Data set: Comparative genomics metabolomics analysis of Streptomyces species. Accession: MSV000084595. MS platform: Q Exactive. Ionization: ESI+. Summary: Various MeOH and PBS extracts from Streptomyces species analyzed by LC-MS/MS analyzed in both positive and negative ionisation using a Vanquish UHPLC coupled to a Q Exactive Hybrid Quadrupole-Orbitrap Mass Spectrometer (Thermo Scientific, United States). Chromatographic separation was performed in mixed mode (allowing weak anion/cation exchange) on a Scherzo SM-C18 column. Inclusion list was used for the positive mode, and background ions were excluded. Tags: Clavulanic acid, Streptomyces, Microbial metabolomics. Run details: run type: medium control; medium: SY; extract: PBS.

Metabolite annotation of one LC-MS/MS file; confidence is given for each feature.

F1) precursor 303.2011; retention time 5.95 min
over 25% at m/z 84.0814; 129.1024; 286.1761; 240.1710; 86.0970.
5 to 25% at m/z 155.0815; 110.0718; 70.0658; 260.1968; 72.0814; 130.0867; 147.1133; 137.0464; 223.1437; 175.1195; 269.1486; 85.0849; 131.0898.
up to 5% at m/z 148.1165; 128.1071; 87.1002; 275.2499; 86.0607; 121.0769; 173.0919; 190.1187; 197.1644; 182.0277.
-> Main product ions: 129.1024 C6H13N2O+, 84.0814 C5H10N+. Ion C13H27N4O4+, likely [M+H]+ of C13H26N4O4; structure open.
Ranked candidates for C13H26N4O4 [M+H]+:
- 0.17 CCC(C)C(NC(N)=O)C(=O)NC(CCCCN)C(=O)O (in silico)
- 0.83 other

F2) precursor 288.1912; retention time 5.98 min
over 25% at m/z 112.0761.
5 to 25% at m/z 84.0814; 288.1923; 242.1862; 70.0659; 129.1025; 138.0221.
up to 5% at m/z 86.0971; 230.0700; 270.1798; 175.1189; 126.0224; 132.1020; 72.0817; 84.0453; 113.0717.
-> Assigned ions: 112.0761 C6H10NO+, 84.0814 C5H10N+. Ion C13H26N3O4+, likely [M+H]+ of C13H25N3O4; structure open. Likely class: Carboxylic acids and derivatives.

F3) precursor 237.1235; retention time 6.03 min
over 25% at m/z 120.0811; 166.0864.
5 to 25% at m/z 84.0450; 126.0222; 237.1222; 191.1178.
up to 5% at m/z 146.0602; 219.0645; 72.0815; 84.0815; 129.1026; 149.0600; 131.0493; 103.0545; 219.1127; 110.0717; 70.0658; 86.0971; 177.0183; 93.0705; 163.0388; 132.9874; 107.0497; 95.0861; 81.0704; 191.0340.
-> Peaks explained: 166.0864 C9H12NO2+, 120.0811 C8H10N+, 84.0450 C4H6NO+. Ion C12H17N2O3+, likely [M+H]+ of C12H16N2O3; structure open. Likely class: Carboxylic acids and derivatives.
Ranked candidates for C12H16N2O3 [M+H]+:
- 0.30 Ala-phe, CC(N)C(=O)NC(Cc1ccccc1)C(=O)O
- 0.70 other

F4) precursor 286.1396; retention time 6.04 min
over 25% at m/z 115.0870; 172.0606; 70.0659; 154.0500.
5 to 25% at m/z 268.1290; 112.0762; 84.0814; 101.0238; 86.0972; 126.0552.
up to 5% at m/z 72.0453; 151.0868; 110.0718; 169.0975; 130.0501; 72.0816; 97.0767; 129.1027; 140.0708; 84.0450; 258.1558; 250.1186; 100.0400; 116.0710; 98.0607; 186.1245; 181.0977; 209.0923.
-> Fragment formulas: 172.0606 C7H10NO4+, 115.0870 C5H11N2O+. Ion C12H20N3O5+, likely [M+H]+ of C12H19N3O5; structure open.
Ranked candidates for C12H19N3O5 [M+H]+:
- 0.14 O=C(O)CCC(=O)NCCC(=O)NC1CCCNC1=O (in silico)
- 0.03 CC(NC(=O)CCC(=O)O)C(=O)N1CCCC1C(N)=O (in silico)
- 0.83 other

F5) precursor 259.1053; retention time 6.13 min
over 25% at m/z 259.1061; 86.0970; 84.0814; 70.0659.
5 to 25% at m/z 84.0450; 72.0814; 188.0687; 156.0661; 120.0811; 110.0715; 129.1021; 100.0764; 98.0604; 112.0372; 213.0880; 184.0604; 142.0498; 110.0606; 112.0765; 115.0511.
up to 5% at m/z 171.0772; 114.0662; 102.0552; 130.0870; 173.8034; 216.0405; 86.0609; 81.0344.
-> Fragment formulas: 188.0687 C9H11NNaO2+, 86.0970 C5H12N+, 84.0814 C5H10N+, 84.0450 C4H6NO+, 72.0814 C4H10N+, 70.0659 C4H8N+. Ion C12H16N2NaO3+, likely [M+Na]+ of C12H16N2O3; structure open.
